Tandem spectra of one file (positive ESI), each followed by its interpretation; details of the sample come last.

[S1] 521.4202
[95.0854,5] (C7H11+);[101.0597,5] (C5H9O2+);[104.1069,9];[109.1013,5] (C8H13+);[111.0441,8] (C6H7O2+);[121.1013,4] (C9H13+);[184.0737,21] (C9H12O4+•);[185.0774,5];[223.1698,6] (C14H23O2+);[331.2644,4] (C22H35O2+);[345.2791,7] (C23H37O2+);[359.2949,7] (C24H39O2+);[373.3105,5] (C25H41O2+);[391.3572,7] (C26H47O2+);[401.3412,5] (C27H45O2+);[439.3946,5] (C31H51O+);[449.3784,5] (C32H49O+);[457.4044,59] (C31H53O2+);[467.3890,32] (C32H51O2+);[485.3993,36] (C32H53O3+);[503.4101,20] (C32H55O4+);[521.4210,100] (C32H57O5+ precursor)
Annotation: The ion is best explained as C32H57O5+. tR 443 s.

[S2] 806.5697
[184.0743,100] (C5H15NO4P+);[621.6208,1];[622.5332,9];[623.5369,4];[626.6258,2];[644.7233,1];[721.6215,1];[745.4984,6];[746.5609,67] (C45H79O6P+•);[747.5474,25];[788.6208,2]
Annotation: Fragments are those of a phosphatidylcholine. Mass fits PC 38:6, C46H80NO8P, as [M+H]+. Only the total of carbons and double bonds is known. tR 1089 s.

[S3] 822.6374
[184.0730,100] (C5H15NO4P+);[510.4695,1];[582.5402,2];[639.6905,1];[681.6334,12] (C43H86O3P+);[761.7006,2];[762.6820,15];[763.6728,19];[793.5202,7]
Annotation: [M+H]+ of PC O-40:5, C48H88NO7P (rule-based lipid annotation). tR 1341 s.

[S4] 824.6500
[184.0745,100];[510.3720,2];[641.6394,4];[763.6857,4];[764.6529,31];[765.6033,32] (C45H84NO6P+•);[794.4481,1];[795.4075,4]
Annotation: [M+H]+ of PC O-40:4, C48H90NO7P (rule-based lipid annotation). tR 1360 s.

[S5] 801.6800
[184.0725,100] (C5H15NO4P+);[185.0384,18];[186.1079,4];[782.7482,14];[783.8144,10];[801.6820,2] (C46H94N2O6P+ precursor)
Annotation: Level 3: SM 41:1;O2 | C46H93N2O6P | [M+H]+. tR 1372 s.

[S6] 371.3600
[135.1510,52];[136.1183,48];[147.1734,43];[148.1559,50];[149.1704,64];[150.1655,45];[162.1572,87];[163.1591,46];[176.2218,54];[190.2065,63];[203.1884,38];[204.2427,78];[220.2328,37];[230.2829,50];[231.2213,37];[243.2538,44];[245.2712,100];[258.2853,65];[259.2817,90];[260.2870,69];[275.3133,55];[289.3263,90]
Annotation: Unassigned. tR 1686 s.

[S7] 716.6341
[369.3530,100] (C27H45+);[383.3453,1];[586.4836,1];[629.3682,1];[642.6357,1];[656.4012,1];[657.3889,2];[658.5028,2];[681.6404,1];[698.6630,6];[699.6120,32]
Annotation: cholesteryl ester; CE 22:5; C49H78O2; [M+NH4]+. tR 1706 s.

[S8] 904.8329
[577.6022,20];[603.7451,45];[605.5524,100] (C39H73O4+);[606.4275,2];[631.5916,20] (C41H77NO3+•);[887.8386,16]
Annotation: The ion is C57H110NO6+. tR 1724 s.

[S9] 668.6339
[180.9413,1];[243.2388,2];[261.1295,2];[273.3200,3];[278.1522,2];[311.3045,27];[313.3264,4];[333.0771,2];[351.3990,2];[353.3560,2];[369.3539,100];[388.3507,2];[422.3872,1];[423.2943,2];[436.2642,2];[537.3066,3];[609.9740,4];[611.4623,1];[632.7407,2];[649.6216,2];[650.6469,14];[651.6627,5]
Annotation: CE 18:1, C45H78O2, [M+NH4]+; cholesteryl ester by its class-specific fragments. tR 1758 s.

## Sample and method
Organism or sample type: Homo sapiens
Instrument: LTQ Velos ETD
Preparation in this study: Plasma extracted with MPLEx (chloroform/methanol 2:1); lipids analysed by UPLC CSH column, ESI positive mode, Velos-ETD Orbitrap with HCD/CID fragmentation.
Material: blood plasma
Clinical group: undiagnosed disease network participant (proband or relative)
Method: LC-MS/MS lipidomics, positive mode
Data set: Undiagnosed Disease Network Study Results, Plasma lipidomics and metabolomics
